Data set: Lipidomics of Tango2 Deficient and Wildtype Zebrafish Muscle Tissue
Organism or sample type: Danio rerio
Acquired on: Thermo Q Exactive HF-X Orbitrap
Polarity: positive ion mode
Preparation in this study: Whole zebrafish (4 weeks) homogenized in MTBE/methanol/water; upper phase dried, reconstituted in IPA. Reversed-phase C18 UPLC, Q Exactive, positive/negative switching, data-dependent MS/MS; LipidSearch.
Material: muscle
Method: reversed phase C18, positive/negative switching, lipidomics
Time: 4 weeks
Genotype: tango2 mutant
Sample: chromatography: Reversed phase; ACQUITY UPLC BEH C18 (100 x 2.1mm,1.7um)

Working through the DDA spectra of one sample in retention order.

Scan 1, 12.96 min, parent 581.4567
67.055 ... 57 (C5H7+)
79.055 ... 75 (C6H7+)
81.071 ... 70 (C6H9+)
93.070 ... 94 (C7H9+)
95.086 ... 66 (C7H11+)
107.086 ... 50 (C8H11+)
121.102 ... 100 (C9H13+)
135.117 ... 42 (C10H15+)
215.084 ... 33
581.457 ... 73 (C38H61O4+ precursor)
Annotation: Ion formula C38H61O4+; adduct and structure open. Likely class: Glycerolipids. Estimated probability 0.94.

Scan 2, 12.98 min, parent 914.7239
67.055 ... 97 (C5H7+)
79.055 ... 75 (C6H7+)
81.071 ... 99 (C6H9+)
91.055 ... 92 (C7H7+)
93.070 ... 100 (C7H9+)
95.086 ... 96 (C7H11+)
107.086 ... 75 (C8H11+)
119.086 ... 93 (C9H11+)
121.101 ... 81 (C9H13+)
161.133 ... 81 (C12H17+)
Annotation: Level 3: TG 56:11 | C59H92O6 | [M+NH4]+.

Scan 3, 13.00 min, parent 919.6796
67.055 ... 7 (C5H7+)
79.055 ... 6 (C6H7+)
81.071 ... 9 (C6H9+)
93.070 ... 7 (C7H9+)
95.086 ... 8 (C7H11+)
121.101 ... 6 (C9H13+)
595.473 ... 6
617.453 ... 11
641.455 ... 26 (C41H62NaO4+)
919.680 ... 100 (C59H92NaO6+ precursor)
Annotation: Ion formula probably C59H92NaO6+.

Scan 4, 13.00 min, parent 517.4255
57.071 ... 88 (C4H9+)
67.055 ... 53 (C5H7+)
71.086 ... 53 (C5H11+)
79.055 ... 41 (C6H7+)
81.070 ... 73 (C6H9+)
93.070 ... 54 (C7H9+)
95.086 ... 99 (C7H11+)
109.102 ... 71 (C8H13+)
121.101 ... 46 (C9H13+)
517.426 ... 100 (C33H57O4+ precursor)
Annotation: Ion formula C33H57O4+; adduct and structure open. Likely class: Glycerolipids. Estimated probability 0.92.

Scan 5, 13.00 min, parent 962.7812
67.055 ... 75 (C5H7+)
69.071 ... 54 (C5H9+)
81.070 ... 94 (C6H9+)
93.070 ... 77 (C7H9+)
95.086 ... 100 (C7H11+)
109.102 ... 66 (C8H13+)
184.073 ... 88 (C9H12O4+•)
601.519 ... 86
617.516 ... 71 (C39H69O5+)
663.494 ... 58
Annotation: Ion C61H104NO7+; neutral C61H100O7, RDBE 12; structure open.

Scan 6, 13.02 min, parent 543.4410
67.055 ... 70 (C5H7+)
69.071 ... 62 (C5H9+)
79.055 ... 64 (C6H7+)
81.071 ... 91 (C6H9+)
93.070 ... 90 (C7H9+)
95.086 ... 96 (C7H11+)
109.102 ... 67 (C8H13+)
121.101 ... 100 (C9H13+)
135.117 ... 63 (C10H15+)
543.441 ... 86 (C35H59O4+ precursor)
Annotation: Ion formula C35H59O4+; adduct and structure open. Likely class: Glycerolipids. Estimated probability 0.99.

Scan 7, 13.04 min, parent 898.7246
67.055 ... 2
79.055 ... 1
81.070 ... 2
86.097 ... 6 (C5H12N+)
93.070 ... 1
95.086 ... 2
121.101 ... 1
125.000 ... 3
135.117 ... 1
184.074 ... 100 (C5H15NO4P+)
Annotation: PC 44:2, C52H100NO8P, [M+H]+; phosphatidylcholine by its class-specific fragments.

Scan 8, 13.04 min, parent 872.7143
81.070 ... 2
86.097 ... 7 (C5H12N+)
95.086 ... 2
125.000 ... 2
184.074 ... 100 (C5H15NO4P+)
Annotation: Fragments are those of a phosphatidylcholine. Mass fits PC 42:1, C50H98NO8P, as [M+H]+.

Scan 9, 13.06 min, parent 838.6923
67.055 ... 60 (C5H7+)
79.055 ... 62 (C6H7+)
81.070 ... 66 (C6H9+)
93.071 ... 70 (C7H9+)
95.086 ... 83 (C7H11+)
109.102 ... 53 (C8H13+)
121.101 ... 100 (C9H13+)
135.117 ... 69 (C10H15+)
543.442 ... 97 (C35H59O4+)
571.470 ... 55
Annotation: [M+NH4]+ of TG 50:7, C53H88O6 (rule-based lipid annotation).

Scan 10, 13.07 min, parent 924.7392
81.070 ... 1
86.097 ... 6 (C5H12N+)
95.086 ... 1
125.000 ... 3
184.074 ... 100 (C5H15NO4P+)
331.261 ... 2
332.267 ... 1
924.738 ... 2 (C54H103NO8P+ precursor)
Annotation: PC 46:3, C54H102NO8P, [M+H]+; phosphatidylcholine by its class-specific fragments.

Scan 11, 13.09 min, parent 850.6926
67.055 ... 57 (C5H7+)
79.055 ... 49 (C6H7+)
81.070 ... 100 (C6H9+)
93.070 ... 65 (C7H9+)
95.086 ... 72 (C7H11+)
107.086 ... 46 (C8H11+)
121.102 ... 79 (C9H13+)
133.101 ... 43 (C10H13+)
161.132 ... 52 (C12H17+)
557.458 ... 67 (C36H61O4+)
Annotation: Ion formula C54H92NO6+; adduct and structure open. Likely class: Glycerolipids. Estimated probability 0.99.

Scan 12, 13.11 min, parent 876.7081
67.055 ... 77 (C5H7+)
79.055 ... 55 (C6H7+)
81.071 ... 95 (C6H9+)
91.055 ... 62 (C7H7+)
93.070 ... 71 (C7H9+)
95.086 ... 84 (C7H11+)
109.102 ... 58 (C8H13+)
121.102 ... 71 (C9H13+)
161.133 ... 60 (C12H17+)
184.073 ... 100 (C9H12O4+•)
Annotation: Ion C56H94NO6+; neutral C56H90O6, RDBE 12; structure open.
